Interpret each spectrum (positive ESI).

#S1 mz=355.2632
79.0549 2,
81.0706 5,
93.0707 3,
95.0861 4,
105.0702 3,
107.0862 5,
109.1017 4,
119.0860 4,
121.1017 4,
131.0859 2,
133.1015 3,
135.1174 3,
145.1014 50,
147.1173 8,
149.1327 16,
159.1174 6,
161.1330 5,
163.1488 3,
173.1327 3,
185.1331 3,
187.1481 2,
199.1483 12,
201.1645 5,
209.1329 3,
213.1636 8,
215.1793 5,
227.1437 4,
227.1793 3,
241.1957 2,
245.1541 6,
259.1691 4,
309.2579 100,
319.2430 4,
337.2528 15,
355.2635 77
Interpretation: The ion is C24H35O2+. Possibly formed in the source. Retention 8.4 min.
Peaks: 355.2635 = precursor; 337.2528 = C24H33O+ (H2O lost); 309.2579 = C23H33+ (CH2O2 lost); 245.1541 = C16H21O2+ (C8H14 lost); 215.1793 = C16H23+ (C8H12O2 lost); 213.1636 = C16H21+ (C8H14O2 lost); 201.1645 = C15H21+ (C9H14O2 lost); 199.1483 = C15H19+ (C9H16O2 lost); 161.1330 = C12H17+ (C12H18O2 lost); 159.1174 = C12H15+ (C12H20O2 lost); 149.1327 = C11H17+; 147.1173 = C11H15+; 145.1014 = C11H13+; 119.0860 = C9H11+; 109.1017 = C8H13+; 107.0862 = C8H11+; 95.0861 = C7H11+; 81.0706 = C6H9+

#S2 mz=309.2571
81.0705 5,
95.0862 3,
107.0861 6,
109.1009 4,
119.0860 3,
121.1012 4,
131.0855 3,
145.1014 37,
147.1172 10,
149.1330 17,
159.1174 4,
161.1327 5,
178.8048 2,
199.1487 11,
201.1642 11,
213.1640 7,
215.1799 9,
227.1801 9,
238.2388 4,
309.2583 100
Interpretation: The ion is C23H33+. Possibly formed in the source. Retention 8.4 min.
Peaks: 309.2583 = precursor; 227.1801 = C17H23+ (C6H10 lost); 215.1799 = C16H23+ (C7H10 lost); 213.1640 = C16H21+ (C7H12 lost); 201.1642 = C15H21+ (C8H12 lost); 199.1487 = C15H19+ (C8H14 lost); 161.1327 = C12H17+ (C11H16 lost); 159.1174 = C12H15+ (C11H18 lost); 149.1330 = C11H17+ (C12H16 lost); 147.1172 = C11H15+ (C12H18 lost); 145.1014 = C11H13+ (C12H20 lost); 131.0855 = C10H11+ (C13H22 lost); 121.1012 = C9H13+ (C14H20 lost); 119.0860 = C9H11+ (C14H22 lost); 109.1009 = C8H13+; 107.0861 = C8H11+; 95.0862 = C7H11+; 81.0705 = C6H9+

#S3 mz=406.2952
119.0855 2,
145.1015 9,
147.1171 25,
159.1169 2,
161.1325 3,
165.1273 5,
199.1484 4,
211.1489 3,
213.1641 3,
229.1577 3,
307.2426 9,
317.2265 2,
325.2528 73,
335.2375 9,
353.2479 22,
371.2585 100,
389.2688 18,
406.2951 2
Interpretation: The ion is C24H40NO4+. Likely class: Steroids and steroid derivatives. Retention 8.5 min.
Peaks: 406.2951 = precursor; 389.2688 = C24H37O4+ (NH3 lost); 371.2585 = C24H35O3+ (H2O + NH3 lost); 353.2479 = C24H33O2+ (2 H2O + NH3 lost); 335.2375 = C24H31O+ (H9NO3 lost); 325.2528 = C23H33O+ (CH7NO3 lost); 307.2426 = C23H31+ (CH9NO4 lost); 165.1273 = C11H17O+; 147.1171 = C11H15+; 145.1015 = C11H13+

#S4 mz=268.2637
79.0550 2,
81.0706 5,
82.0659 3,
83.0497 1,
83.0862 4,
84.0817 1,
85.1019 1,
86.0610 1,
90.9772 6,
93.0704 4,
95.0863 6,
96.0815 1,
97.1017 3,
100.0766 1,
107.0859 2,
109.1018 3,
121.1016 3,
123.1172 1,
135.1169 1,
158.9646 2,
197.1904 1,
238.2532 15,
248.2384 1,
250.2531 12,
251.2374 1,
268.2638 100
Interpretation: The ion is C17H34NO+. Retention 8.6 min.
Peaks: 268.2638 = precursor; 251.2374 = C17H31O+ (NH3 lost); 250.2531 = C17H32N+ (H2O lost); 238.2532 = C16H32N+ (CH2O lost); 197.1904 = C13H25O+ (C4H9N lost); 135.1169 = C10H15+ (C7H19NO lost); 123.1172 = C9H15+ (C8H19NO lost); 121.1016 = C9H13+ (C8H21NO lost); 109.1018 = C8H13+ (C9H21NO lost); 107.0859 = C8H11+ (C9H23NO lost); 100.0766 = C5H10NO+ (C12H24 lost); 97.1017 = C7H13+ (C10H21NO lost); 96.0815 = C6H10N+ (C11H24O lost); 95.0863 = C7H11+ (C10H23NO lost); 93.0704 = C7H9+ (C10H25NO lost); 86.0610 = C4H8NO+ (C13H26 lost); 83.0862 = C6H11+ (C11H23NO lost); 83.0497 = C5H7O+ (C12H27N lost); 82.0659 = C5H8N+ (C12H26O lost); 81.0706 = C6H9+ (C11H25NO lost); 79.0550 = C6H7+ (C11H27NO lost)

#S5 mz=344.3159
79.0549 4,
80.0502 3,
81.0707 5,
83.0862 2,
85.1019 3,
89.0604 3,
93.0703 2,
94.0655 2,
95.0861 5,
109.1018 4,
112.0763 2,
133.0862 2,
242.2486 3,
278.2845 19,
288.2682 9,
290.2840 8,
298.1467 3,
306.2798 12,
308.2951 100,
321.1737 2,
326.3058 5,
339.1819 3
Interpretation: Ion C20H42NO3+, likely [M+H]+ of C20H41NO3; structure open. Retention 8.9 min.
Peaks: 326.3058 = C20H40NO2+ (H2O lost); 308.2951 = C20H38NO+ (2 H2O lost); 278.2845 = C19H36N+ (CH6O3 lost); 95.0861 = C7H11+; 81.0707 = C6H9+

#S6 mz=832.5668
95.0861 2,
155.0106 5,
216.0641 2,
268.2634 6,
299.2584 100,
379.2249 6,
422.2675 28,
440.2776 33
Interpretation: Not annotated. Retention 9.0 min.

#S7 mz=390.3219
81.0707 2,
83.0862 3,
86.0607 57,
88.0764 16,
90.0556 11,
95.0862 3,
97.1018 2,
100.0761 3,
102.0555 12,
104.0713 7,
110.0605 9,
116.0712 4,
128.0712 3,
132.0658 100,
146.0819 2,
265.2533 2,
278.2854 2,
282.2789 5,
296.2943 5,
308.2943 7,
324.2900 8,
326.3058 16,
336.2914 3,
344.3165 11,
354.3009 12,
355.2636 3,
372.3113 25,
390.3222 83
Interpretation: Ion C21H44NO5+, likely [M+H]+ of C21H43NO5; structure open. Retention 9.0 min.
Chance of each structure for C21H43NO5 [M+H]+: CCCCCCCCCCCCCCC(O)C(O)C(CO)NC(C)C(=O)O (in silico) (0.18); other (0.82)
Peaks: 390.3222 = precursor; 372.3113 = C21H42NO4+ (H2O lost); 354.3009 = C21H40NO3+ (2 H2O lost); 344.3165 = C20H42NO3+ (CH2O2 lost); 326.3058 = C20H40NO2+ (CH2O2 + H2O lost); 324.2900 = C20H38NO2+ (CH6O3 lost); 132.0658 = C5H10NO3+; 110.0605 = C6H8NO+; 104.0713 = C4H10NO2+; 102.0555 = C4H8NO2+; 90.0556 = C3H8NO2+; 88.0764 = C4H10NO+; 86.0607 = C4H8NO+

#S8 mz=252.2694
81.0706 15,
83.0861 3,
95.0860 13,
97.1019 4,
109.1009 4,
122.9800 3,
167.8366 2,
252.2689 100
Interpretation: The ion is C17H34N+. Retention 9.0 min.
Peaks: 252.2689 = precursor; 109.1009 = C8H13+ (C9H21N lost); 97.1019 = C7H13+ (C10H21N lost); 95.0860 = C7H11+ (C10H23N lost); 83.0861 = C6H11+ (C11H23N lost); 81.0706 = C6H9+ (C11H25N lost)

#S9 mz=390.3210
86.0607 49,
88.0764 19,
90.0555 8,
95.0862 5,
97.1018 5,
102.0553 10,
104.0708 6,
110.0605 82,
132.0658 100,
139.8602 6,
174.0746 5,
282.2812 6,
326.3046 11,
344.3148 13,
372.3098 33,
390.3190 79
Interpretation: No confident match or formula. Retention 9.0 min.

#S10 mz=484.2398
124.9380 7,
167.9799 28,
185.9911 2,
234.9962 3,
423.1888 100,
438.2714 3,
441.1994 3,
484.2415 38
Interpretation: Not annotated. Retention 9.1 min.

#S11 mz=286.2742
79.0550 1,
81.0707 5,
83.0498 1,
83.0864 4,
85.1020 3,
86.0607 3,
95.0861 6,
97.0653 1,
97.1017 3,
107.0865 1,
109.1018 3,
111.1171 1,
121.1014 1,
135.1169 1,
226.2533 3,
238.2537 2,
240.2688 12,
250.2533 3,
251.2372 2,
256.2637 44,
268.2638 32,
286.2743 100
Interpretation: The ion is C17H36NO2+. Retention 9.1 min.
Peaks: 286.2743 = precursor; 268.2638 = C17H34NO+ (H2O lost); 256.2637 = C16H34NO+ (CH2O lost); 251.2372 = C17H31O+ (H2O + NH3 lost); 250.2533 = C17H32N+ (2 H2O lost); 240.2688 = C16H34N+ (CH2O2 lost); 238.2537 = C16H32N+ (CH4O2 lost); 226.2533 = C15H32N+ (C2H4O2 lost); 109.1018 = C8H13+ (C9H23NO2 lost); 97.1017 = C7H13+ (C10H23NO2 lost); 95.0861 = C7H11+ (C10H25NO2 lost); 86.0607 = C4H8NO+; 85.1020 = C6H13+; 83.0864 = C6H11+; 81.0707 = C6H9+

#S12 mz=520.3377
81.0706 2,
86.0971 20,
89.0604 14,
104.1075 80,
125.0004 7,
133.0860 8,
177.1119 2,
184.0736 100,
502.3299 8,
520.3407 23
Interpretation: LPC 18:2, C26H50NO7P, [M+H]+; lysophosphatidylcholine by its class-specific fragments. Retention 9.2 min.
Peaks: 520.3407 = precursor; 502.3299 = C26H49NO6P+ (H2O lost); 184.0736 = C5H15NO4P+; 125.0004 = C2H6O4P+; 104.1075 = C5H14NO+; 86.0971 = C5H12N+

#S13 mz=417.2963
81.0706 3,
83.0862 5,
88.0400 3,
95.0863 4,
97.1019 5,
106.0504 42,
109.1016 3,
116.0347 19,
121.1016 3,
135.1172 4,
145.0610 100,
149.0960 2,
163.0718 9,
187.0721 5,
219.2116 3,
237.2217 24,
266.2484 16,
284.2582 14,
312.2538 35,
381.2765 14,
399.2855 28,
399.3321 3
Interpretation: Ion C21H41N2O6+, likely [M+H]+ of C21H40N2O6; structure open. Likely class: Carboxylic acids and derivatives. Retention 9.2 min.
Chance of each structure for C21H40N2O6 [M+H]+: CCCCCCCCCCCCCC(O)CC(=O)NCC(=O)NC(CO)C(=O)O (in silico) (0.15); CC(C)CCCCCCCCCCC(O)CC(=O)NCC(=O)NC(CO)C(=O)O (in silico) (0.06); other (0.79)
Peaks: 399.2855 = C21H39N2O5+ (H2O lost); 381.2765 = C21H37N2O4+ (2 H2O lost); 312.2538 = C18H34NO3+ (C3H7NO3 lost); 266.2484 = C17H32NO+ (C4H9NO5 lost); 237.2217 = C16H29O+ (C5H12N2O5 lost); 187.0721 = C7H11N2O4+; 163.0718 = C5H11N2O4+; 145.0610 = C5H9N2O3+; 116.0347 = C4H6NO3+; 106.0504 = C3H8NO3+; 97.1019 = C7H13+; 83.0862 = C6H11+

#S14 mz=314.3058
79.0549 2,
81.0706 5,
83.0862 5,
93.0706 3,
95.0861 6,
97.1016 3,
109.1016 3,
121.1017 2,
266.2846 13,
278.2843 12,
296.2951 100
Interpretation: Ion C19H40NO2+, likely [M+H]+ of C19H39NO2; structure open. Retention 9.2 min.
Peaks: 296.2951 = C19H38NO+ (H2O lost); 278.2843 = C19H36N+ (2 H2O lost); 266.2846 = C18H36N+ (CH4O2 lost); 95.0861 = C7H11+; 83.0862 = C6H11+; 81.0706 = C6H9+

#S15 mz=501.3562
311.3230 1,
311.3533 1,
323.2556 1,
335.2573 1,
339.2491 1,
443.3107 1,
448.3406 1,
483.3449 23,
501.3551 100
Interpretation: C29H50NaO5+ fits the precursor and fragments; [M+Na]+ of C29H50O5. Structure not assigned. Retention 9.3 min.
Peaks: 501.3551 = precursor; 483.3449 = C29H48NaO4+ (H2O lost)

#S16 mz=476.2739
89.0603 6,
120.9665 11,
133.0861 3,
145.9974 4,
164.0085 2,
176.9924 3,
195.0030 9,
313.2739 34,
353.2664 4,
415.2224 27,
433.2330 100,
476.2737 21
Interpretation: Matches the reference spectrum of LPE 16:0: C21H44NO7P, ion [M+Na]+. The spectrum gives chain length, not branching or attachment site. Retention 9.3 min.
Peaks: 476.2737 = precursor; 433.2330 = C19H39NaO7P+ (C2H5N lost); 415.2224 = C19H37NaO6P+ (C2H7NO lost); 353.2664 = C19H38NaO4+ (C2H6NO3P lost); 313.2739 = C19H37O3+ (C2H7NNaO4P lost); 195.0030 = C3H9NaO6P+; 176.9924 = C3H7NaO5P+; 164.0085 = C2H8NNaO4P+; 145.9974 = C2H6NNaO3P+

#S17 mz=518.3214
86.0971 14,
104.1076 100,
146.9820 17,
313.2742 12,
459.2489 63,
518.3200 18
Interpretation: LPC 16:0, C24H50NO7P, [M+Na]+ (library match). Retention 9.4 min.
Peaks: 518.3200 = precursor; 459.2489 = C21H41NaO7P+ (C3H9N lost); 313.2742 = C19H37O3+; 146.9820 = C2H5NaO4P+; 104.1076 = C5H14NO+; 86.0971 = C5H12N+

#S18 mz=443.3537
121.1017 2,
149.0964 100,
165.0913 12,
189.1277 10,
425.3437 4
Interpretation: The ion is C29H47O3+. Likely class: Prenol lipids. Retention 9.4 min.
Peaks: 189.1277 = C13H17O+; 165.0913 = C10H13O2+; 149.0964 = C10H13O+

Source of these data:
Organism or sample type: Mus musculus
Acquired on: Q Exactive
Extract: methanol-water (4:1)
Method: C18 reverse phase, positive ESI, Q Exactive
Material: feces
Health: healthy
Data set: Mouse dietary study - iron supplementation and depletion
